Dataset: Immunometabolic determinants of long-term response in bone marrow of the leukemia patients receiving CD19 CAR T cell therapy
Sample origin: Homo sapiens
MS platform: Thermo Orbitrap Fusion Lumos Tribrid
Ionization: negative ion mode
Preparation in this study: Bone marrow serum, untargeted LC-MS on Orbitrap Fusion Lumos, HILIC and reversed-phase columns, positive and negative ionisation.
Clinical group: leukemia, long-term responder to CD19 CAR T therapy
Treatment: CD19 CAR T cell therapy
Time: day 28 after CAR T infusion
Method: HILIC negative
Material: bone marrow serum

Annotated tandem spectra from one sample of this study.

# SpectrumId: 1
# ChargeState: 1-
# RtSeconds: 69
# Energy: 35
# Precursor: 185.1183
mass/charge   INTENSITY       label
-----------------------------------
    41.0029       0.318     C2HO-
    41.9981       0.841
    43.0185       0.157    C2H3O-
    44.9978       0.128     CHO2-
    57.0342       0.148    C3H5O-
    59.0134       0.662   C2H3O2-
    72.9927       1.000    C2HO3-
    74.0006       0.172
    79.9849       0.107
   101.0714       0.593
   101.0748       0.152
   111.9380       0.145
   139.1122       0.490 C9H15O- loss of CH2O2
   167.0815       0.150
   167.1071       0.419 C10H15O2- loss of H2O
   179.1736       0.137
   185.1178       0.464 C10H17O3- (precursor)
Annotation: The ion is C10H17O3-. (p = 1.00)

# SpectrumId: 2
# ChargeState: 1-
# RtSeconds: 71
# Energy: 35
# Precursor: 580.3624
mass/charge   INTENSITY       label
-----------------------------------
    78.9586       0.032
   168.0424       0.021
   224.0685       0.080 C7H15NO5P-
   242.0791       0.024
   281.2473       1.000 C18H33O2-
   506.3235       0.135 C25H49NO7P- loss of C3H6O2
Annotation: The ion is C28H55NO9P-. (p = 1.00)

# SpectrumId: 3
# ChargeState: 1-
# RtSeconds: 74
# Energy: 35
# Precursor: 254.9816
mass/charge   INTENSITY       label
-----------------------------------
    57.0342       0.033
    59.0135       0.451   C2H3O2-
    71.0135       0.538   C3H3O2-
    72.9927       0.029
    73.0291       0.039
    83.0135       0.034
    85.0291       0.047   C4H5O2-
    87.0083       1.000   C3H3O3-
    96.9596       0.114     HO4S-
    99.0083       0.116   C4H3O3-
   111.0082       0.026
   112.9875       0.050    C4HO4-
   115.0031       0.702   C4H3O4-
   175.0242       0.898 C6H7O6- loss of SO3
   254.9810       0.032 C6H7O9S- (precursor)
Annotation: Likely formula C6H8O9S ([M-H]-, ion C6H7O9S-). (p = 0.99).
Ranked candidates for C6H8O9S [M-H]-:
Ascorbic acid 3-sulfate, O=C1OC(C(O)CO)C(OS(=O)(=O)O)=C1O 0.09
ascorbic acid 2-sulfate, O=C1OC(C(O)CO)C(O)=C1OS(=O)(=O)O 0.09
none of these 0.82

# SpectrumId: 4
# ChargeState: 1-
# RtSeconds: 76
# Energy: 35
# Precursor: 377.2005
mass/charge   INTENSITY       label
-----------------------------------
    96.9596       1.000     HO4S-
   377.1998       0.089 C18H33O6S- (precursor)
Annotation: Likely formula C18H34O6S ([M-H]-, ion C18H33O6S-). (p = 0.99).
Ranked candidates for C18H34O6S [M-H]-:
12-sulfooxyoctadec-9-enoic acid, CCCCCCC(CC=CCCCCCCCC(=O)O)OS(=O)(=O)O 0.11
CCCCCC=CCC(CCCCCCCCC(=O)O)OS(=O)(=O)O (in silico) 0.10
sulfo (Z,12R)-12-hydroxyoctadec-9-enoate, CCCCCCC(O)CC=CCCCCCCCC(=O)OS(=O)(=O)O 0.03
none of these 0.76

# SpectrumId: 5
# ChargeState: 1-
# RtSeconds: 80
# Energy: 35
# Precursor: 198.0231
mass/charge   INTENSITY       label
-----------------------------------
    41.0029       0.151     C2HO-
    59.0134       0.051   C2H3O2-
    63.9620       0.085
    92.0501       0.469    C6H6N-
   107.0371       0.020
   134.0605       1.000 C8H8NO- loss of O2S
   150.0555       0.037
   198.0223       0.059 C8H8NO3S- (precursor)
Annotation: The ion is C8H8NO3S-. Class: Benzene and substituted derivatives. (p = 1.00)

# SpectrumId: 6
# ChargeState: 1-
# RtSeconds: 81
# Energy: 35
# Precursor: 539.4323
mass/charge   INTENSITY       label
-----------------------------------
   127.1123       0.022
   141.1279       0.043   C9H17O-
   171.1021       0.023
   179.1799       0.067   C13H23-
   201.1125       0.020
   223.1696       0.068 C14H23O2-
   279.2318       0.040
   297.2427       0.164 C18H33O3-
   313.2379       0.070 C18H33O4-
   315.2531       1.000 C18H35O4-
   316.2566       0.026
   539.4304       0.341 C32H59O6- (precursor)
Annotation: Likely formula C32H60O6 ([M-H]-, ion C32H59O6-). Class: Fatty Acyls. (p = 0.98)

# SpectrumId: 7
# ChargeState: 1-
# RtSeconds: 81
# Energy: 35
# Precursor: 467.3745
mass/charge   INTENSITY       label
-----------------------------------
    57.0342       0.026    C3H5O-
    59.0134       0.011
    84.0212       0.010
    97.0654       0.011
   111.0810       0.015
   113.0966       0.010
   125.0966       0.016
   139.1122       0.016
   141.1279       0.098   C9H17O-
   151.1121       0.009
   155.1436       0.009
   169.1227       0.020 C10H17O2-
   169.1591       0.010
   187.1333       0.031 C10H19O3-
   223.1693       0.012
   239.2011       0.012
   263.2370       0.232  C18H31O-
   264.2403       0.010
   279.2318       0.017 C18H31O2-
   281.2474       0.072 C18H33O2-
   297.2425       0.024 C18H33O3-
   307.2269       0.029 C19H31O3-
   387.3618       0.013
   405.3728       0.087 C27H49O2- loss of CH2O3
   423.3833       0.094 C27H51O3- loss of CO2
   449.3625       0.405 C28H49O4- loss of H2O
   450.3664       0.027
   467.3727       1.000 C28H51O5- (precursor)
Annotation: Likely formula C28H52O5 ([M-H]-, ion C28H51O5-). (p = 0.95)

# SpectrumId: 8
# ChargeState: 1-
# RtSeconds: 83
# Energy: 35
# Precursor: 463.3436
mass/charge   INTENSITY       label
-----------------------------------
    57.0341       0.051    C3H5O-
    59.0134       0.061   C2H3O2-
    61.9879       0.032
    97.0654       0.041    C6H9O-
   113.0966       0.150   C7H13O-
   127.1122       0.070   C8H15O-
   139.1122       0.058   C9H15O-
   141.1279       0.069   C9H17O-
   167.1070       0.044 C10H15O2-
   171.1019       0.139  C9H15O3-
   181.1227       0.220 C11H17O2-
   183.1018       0.034 C10H15O3-
   185.1175       0.046 C10H17O3-
   195.1383       0.043 C12H19O2-
   241.1804       0.063 C14H25O3-
   267.1956       0.046 C16H27O3-
   277.2161       0.112 C18H29O2-
   279.2317       0.118 C18H31O2-
   295.2267       0.104 C18H31O3-
   297.2425       0.035 C18H33O3-
   319.2634       0.063 C21H35O2-
   333.2423       0.044 C21H33O3-
   347.2578       0.052 C22H35O3-
   401.3414       0.122 C27H45O2- loss of CH2O3
   419.3518       0.447 C27H47O3- loss of CO2
   420.3553       0.039
   445.3312       0.144 C28H45O4- loss of H2O
   463.3417       1.000 C28H47O5- (precursor)
Annotation: Likely formula C28H48O5 ([M-H]-, ion C28H47O5-). (p = 0.88)

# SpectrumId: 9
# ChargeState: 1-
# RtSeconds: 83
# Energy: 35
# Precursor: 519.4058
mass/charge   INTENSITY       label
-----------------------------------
    61.9879       0.031
    71.0134       0.018   C3H3O2-
    83.0498       0.020    C5H7O-
    96.9597       0.012
   101.0240       0.015   C4H5O3-
   111.0811       0.016   C7H11O-
   115.0395       0.039   C5H7O3-
   181.1227       0.037 C11H17O2-
   195.1383       0.016 C12H19O2-
   207.1746       0.010  C14H23O-
   224.0610       0.018
   279.2319       0.015 C18H31O2-
   295.2268       0.015 C18H31O3-
   297.2428       0.013 C18H33O3-
   315.2683       0.010  C22H35O-
   329.2840       0.013  C23H37O-
   333.2790       0.022 C22H37O2-
   391.3570       0.013 C26H47O2-
   403.3568       0.010 C27H47O2-
   439.3934       0.021 C31H51O- loss of CH4O4
   457.4047       0.044
   459.3832       0.010 C30H51O3- loss of C2H4O2
   473.3979       0.011 C31H53O3- loss of CH2O2
   475.4149       0.047
   483.3838       0.033
   501.3939       0.160 C32H53O4- loss of H2O
   502.3963       0.010
   519.4043       1.000 C32H55O5- (precursor)
Annotation: The ion is C32H55O5-. (p = 0.97)

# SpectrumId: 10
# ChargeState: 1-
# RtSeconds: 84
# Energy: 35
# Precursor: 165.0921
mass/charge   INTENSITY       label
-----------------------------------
    41.9981       0.066
    44.9877       0.024
    58.9014       0.027
    59.0136       0.035
    61.9879       0.114
    61.9895       0.027
    65.9983       0.031
    74.9903       0.134
    79.9571       0.052
    91.0218       0.031
    92.0263       0.155   C6H4O-•
    93.0009       0.047
    93.0340       0.087 C6H5O- loss of C4H8O
   106.0420       0.094
   121.0289       0.184 C7H5O2- loss of C3H8
   121.1017       1.000 C9H13- loss of CO2
   149.0091       0.067
   165.0914       0.307 C10H13O2- (precursor)
Annotation: The ion is C10H13O2-. (p = 1.00)

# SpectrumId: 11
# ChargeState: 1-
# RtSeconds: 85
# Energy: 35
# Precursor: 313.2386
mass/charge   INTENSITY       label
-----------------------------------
    57.0344       0.049    C3H5O-
    58.0058       0.024
    59.0136       0.040   C2H3O2-
    61.9883       0.028
    83.0500       0.025
    85.0294       0.025
    91.0219       0.053
    96.9599       0.021
    99.0814       0.035
   111.0086       0.164   C5H3O3-
   125.0970       0.065   C8H13O-
   127.1126       0.112   C8H15O-
   139.1130       0.027
   155.1076       0.034
   165.0919       0.026
   171.1025       0.087  C9H15O3-
   183.1388       0.021
   184.0157       0.025
   185.0077       0.070
   195.1021       0.028
   199.1697       0.023
   201.1131       0.355 C10H17O4-
   249.2227       0.022
   251.2378       0.938 C17H31O- loss of CH2O3
   254.1060       0.026
   269.2483       0.026
   295.2276       0.413
   313.2383       1.000 C18H33O4- (precursor)
Annotation: Likely formula C18H34O4 ([M-H]-, ion C18H33O4-). (p = 0.98)

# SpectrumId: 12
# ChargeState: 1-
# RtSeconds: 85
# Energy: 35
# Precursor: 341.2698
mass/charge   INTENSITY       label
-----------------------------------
    57.0343       0.055    C3H5O-
    59.0134       0.134   C2H3O2-
    61.9881       0.056
    65.0028       0.104     C4HO-
    68.9953       0.413
    87.9831       0.028
   111.0085       0.054   C5H3O3-
   112.9850       0.496
   136.9875       0.040
   139.1120       0.031   C9H15O-
   167.1072       0.031 C10H15O2-
   183.0114       0.188
   184.0150       0.050
   185.0069       0.152
   185.0158       0.052
   195.1021       0.057
   197.0267       0.036
   239.0919       0.113
   277.2507       0.042
   279.2680       0.728 C19H35O- loss of CH2O3
   281.2469       0.148 C18H33O2- loss of C2H4O2
   282.0923       0.034
   323.2581       0.518 C20H35O3- loss of H2O
   341.2684       1.000 C20H37O4- (precursor)
Annotation: The ion is C20H37O4-. (p = 1.00)

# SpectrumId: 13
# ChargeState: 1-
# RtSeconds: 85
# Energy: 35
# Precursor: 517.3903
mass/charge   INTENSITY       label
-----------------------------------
    59.0134       0.042   C2H3O2-
    61.9879       0.097
    71.0135       0.024   C3H3O2-
    83.0499       0.012    C5H7O-
    96.9595       0.023
    97.0654       0.014    C6H9O-
   101.0240       0.013   C4H5O3-
   115.0395       0.077   C5H7O3-
   125.0967       0.011   C8H13O-
   129.0553       0.014   C6H9O3-
   141.0916       0.011  C8H13O2-
   171.1018       0.012  C9H15O3-
   203.1442       0.014
   223.1695       0.016 C14H23O2-
   238.0767       0.019
   277.2166       0.017 C18H29O2-
   279.2324       0.016 C18H31O2-
   295.2274       0.039 C18H31O3-
   329.2841       0.029  C23H37O-
   347.2957       0.011
   373.2730       0.012 C24H37O3-
   401.3426       0.015
   437.3785       0.017
   455.3892       0.048
   473.3990       0.035 C31H53O3- loss of CO2
   481.3669       0.031 C32H49O3- loss of 2 H2O
   499.3783       0.151 C32H51O4- loss of H2O
   517.3889       1.000 C32H53O5- (precursor)
Annotation: The ion is C32H53O5-. (p = 1.00)

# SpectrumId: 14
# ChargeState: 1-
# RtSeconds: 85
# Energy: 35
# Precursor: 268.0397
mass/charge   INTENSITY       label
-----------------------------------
    61.9880       0.047
    63.9620       0.521
    92.0501       0.303    C6H6N-
   108.0450       0.026
   156.0118       1.000 C6H6NO2S-
Annotation: Likely formula C10H11N3O4S ([M-H]-, ion C10H10N3O4S-). (p = 0.99).
Ranked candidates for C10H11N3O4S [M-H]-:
5-Hydroxysulfamethoxazole, Nc1ccc(S(=O)(=O)Nc2cc(CO)on2)cc1 0.12
none of these 0.88

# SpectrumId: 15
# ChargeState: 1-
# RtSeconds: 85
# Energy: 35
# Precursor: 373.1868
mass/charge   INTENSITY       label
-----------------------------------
    57.0343       0.094    C3H5O-
    59.0136       0.471   C2H3O2-
    61.9881       0.654
    65.0030       0.116     C4HO-
    67.0187       0.035
    83.0136       0.365   C4H3O2-
    85.0293       0.037
    96.9599       0.455
    99.0813       0.026
   111.0085       1.000   C5H3O3-
   112.9878       0.267    C4HO4-
   115.0762       0.167  C6H11O2-
   134.0609       0.086
   136.9878       0.102
   143.1075       0.800  C8H15O2-
   157.0868       0.097  C8H13O3-
   167.1075       0.090 C10H15O2-
   185.1182       0.192 C10H17O3-
   195.1023       0.049 C11H15O3-
   198.0228       0.147
   199.0974       0.271 C10H15O4-
   213.1130       0.365 C11H17O4-
   215.0922       0.135 C10H15O5-
   227.0924       0.091
   229.0716       0.064 C10H13O6-
   239.0924       0.158
   253.0717       0.065
   310.0504       0.036
Annotation: The ion is C18H29O8-. (p = 0.99)

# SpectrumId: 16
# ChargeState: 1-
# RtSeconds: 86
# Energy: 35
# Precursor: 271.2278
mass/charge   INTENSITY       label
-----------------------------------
    55.0185       0.046    C3H3O-
    57.0343       0.031
    59.0134       0.116   C2H3O2-
    61.9882       0.031
    62.9638       0.022
    65.9579       0.029
    85.0291       0.023
   159.0111       0.033
   209.1907       0.047 C14H25O- loss of C2H6O2
   223.2060       0.079 C15H27O- loss of CH4O2
   225.2216       1.000 C15H29O- loss of CH2O2
   253.1804       0.026
   253.2169       0.027
   271.2268       0.892 C16H31O3- (precursor)
Annotation: The ion is C16H31O3-. Class: Fatty Acyls. (p = 1.00)

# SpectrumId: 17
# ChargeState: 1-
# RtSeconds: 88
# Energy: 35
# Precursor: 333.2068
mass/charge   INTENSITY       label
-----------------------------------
    57.0343       0.048    C3H5O-
    59.0134       0.304   C2H3O2-
    61.9879       0.132
    71.0136       0.050   C3H3O2-
    79.9571       0.041
    81.0341       0.047    C5H5O-
    83.0498       0.127    C5H7O-
    93.0344       0.044    C6H5O-
    95.0498       0.069    C6H7O-
    96.9596       0.104
    97.0654       0.108    C6H9O-
   106.0419       0.059   C7H6O-•
   107.0499       0.057    C7H7O-
   109.0653       0.073    C7H9O-
   121.0653       0.036    C8H9O-
   123.0810       0.086   C8H11O-
   135.0812       0.041   C9H11O-
   141.0921       0.038  C8H13O2-
   149.0965       0.068  C10H13O-
   156.0121       0.033
   223.1311       0.035
   265.2167       0.046
   271.2061       0.198 C19H27O- loss of CH2O3
   285.1833       0.071
   287.1997       0.052 C19H27O2- loss of CH2O2
   289.2167       0.311 C19H29O2- loss of CO2
   315.1964       0.150
   333.2057       1.000 C20H29O4- (precursor)
Annotation: The ion is C20H29O4-. (p = 1.00)

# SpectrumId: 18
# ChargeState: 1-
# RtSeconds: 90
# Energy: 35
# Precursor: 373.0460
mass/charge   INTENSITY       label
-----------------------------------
    59.0134       0.026
    61.9879       1.000
    96.9596       0.052     HO4S-
   111.0082       0.050   C5H3O3-
   134.0605       0.138   C8H8NO-
   143.1071       0.043
   150.0553       0.033
   198.0222       0.277 C8H8NO3S-
   214.0170       0.023
   310.0494       0.055
Annotation: The ion is best explained as C12H13N4O8S-.

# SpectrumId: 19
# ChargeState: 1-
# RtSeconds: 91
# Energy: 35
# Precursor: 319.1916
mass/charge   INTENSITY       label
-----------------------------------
    57.0342       0.083    C3H5O-
    59.0134       0.988   C2H3O2-
    61.9879       0.175
    68.9956       0.076
    68.9974       0.056    C3HO2-
    71.0136       0.095   C3H3O2-
    79.9569       0.341
    81.0342       0.162    C5H5O-
    83.0498       0.286    C5H7O-
    95.0500       0.094    C6H7O-
    96.9596       0.284
    97.0654       0.184    C6H9O-
   106.0420       0.142   C7H6O-•
   107.0499       0.096    C7H7O-
   109.0654       0.166    C7H9O-
   111.0811       0.054   C7H11O-
   112.9852       0.104
   116.9281       0.052
   123.0809       0.065   C8H11O-
   127.0760       0.053  C7H11O2-
   135.0812       0.060   C9H11O-
   147.1172       0.066   C11H15-
   177.1640       0.063   C13H21-
   231.2109       0.133 C17H27- loss of C2O4
   257.1902       0.459 C18H25O- loss of CH2O3
   275.2005       0.947 C18H27O2- loss of CO2
   301.1801       0.289 C19H25O3- loss of H2O
   319.1905       1.000 C19H27O4- (precursor)
Annotation: The ion is C19H27O4-. (p = 1.00)

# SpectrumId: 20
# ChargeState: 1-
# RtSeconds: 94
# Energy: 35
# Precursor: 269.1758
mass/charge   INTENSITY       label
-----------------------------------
    57.0343       0.097    C3H5O-
    59.0134       0.206   C2H3O2-
    61.9879       0.175
    61.9912       0.046
    62.0324       0.047
    62.9637       0.169
    68.9954       0.044
    71.0499       0.120    C4H7O-
    72.9927       0.398    C2HO3-
    73.0290       0.239   C3H5O2-
    74.0244       0.196
    79.9570       0.135
    91.0549       0.055     C7H7-
    95.0498       0.090    C6H7O-
    96.9599       0.055
    97.0653       0.234    C6H9O-
   109.0656       0.086    C7H9O-
   111.0810       0.661   C7H11O-
   112.9851       0.054
   116.9280       0.226
   125.0967       0.077   C8H13O-
   129.0553       0.101   C6H9O3-
   135.0445       0.432   C8H7O2-
   195.1378       0.054 C12H19O2- loss of C3H6O2
   196.1048       0.051
   207.1746       0.339 C14H23O- loss of CH2O3
   251.1643       0.793 C15H23O3- loss of H2O
   269.1748       1.000 C15H25O4- (precursor)
Annotation: The ion is C15H25O4-. (p = 0.99)
